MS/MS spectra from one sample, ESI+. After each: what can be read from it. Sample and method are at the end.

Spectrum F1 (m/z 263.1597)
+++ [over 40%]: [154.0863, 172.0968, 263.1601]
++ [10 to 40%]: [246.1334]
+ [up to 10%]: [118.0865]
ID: Ion C11H23N2O5+, likely [M+H]+ of C11H22N2O5; structure open. (p = 0.87). tR 0.9 min.
Peaks:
  m/z 263.1601 C11H23N2O5+ (precursor)
  m/z 246.1334 C11H20NO5+ (loss of NH3)
  m/z 172.0968 C8H14NO3+ (loss of C3H9NO2)
  m/z 154.0863 C8H12NO2+
  m/z 118.0865 C5H12NO2+

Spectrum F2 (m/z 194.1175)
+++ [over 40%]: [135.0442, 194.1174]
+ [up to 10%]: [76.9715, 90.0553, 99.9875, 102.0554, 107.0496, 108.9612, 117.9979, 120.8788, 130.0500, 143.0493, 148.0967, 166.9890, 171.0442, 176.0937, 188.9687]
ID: Ion C11H16NO2+, likely [M+H]+ of C11H15NO2; structure open. (p = 0.90). tR 0.7 min.
Peaks:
  m/z 194.1174 C11H16NO2+ (precursor)
  m/z 135.0442 C8H7O2+ (loss of C3H9N)
  m/z 107.0496 C7H7O+ (loss of C4H9NO)
  m/z 102.0554 C4H8NO2+ (loss of C7H8)
  m/z 90.0553 C3H8NO2+

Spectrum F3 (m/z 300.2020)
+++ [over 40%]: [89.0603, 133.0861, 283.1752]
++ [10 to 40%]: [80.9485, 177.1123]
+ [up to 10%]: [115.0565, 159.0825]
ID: C12H26O7, seen as [M+NH4]+; assigned to Hexaethylene glycol, OCCOCCOCCOCCOCCOCCO. (p = 0.93). tR 0.7 min.
Chance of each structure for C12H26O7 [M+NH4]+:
  93% Hexaethylene glycol, OCCOCCOCCOCCOCCOCCO
  7% something else
Peaks:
  m/z 283.1752 C12H27O7+ (loss of NH3)
  m/z 133.0861 C6H13O3+ (piece *CCOCCOCCO)
  m/z 89.0603 C4H9O2+ (piece *CCOCCO)

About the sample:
Mass spectrometer: Q Exactive
Run type: blank
Method: C18 reverse phase, Q Exactive
Data set: DOM samples from Aruba 2019
Keywords: dissolved organic matter
Accession: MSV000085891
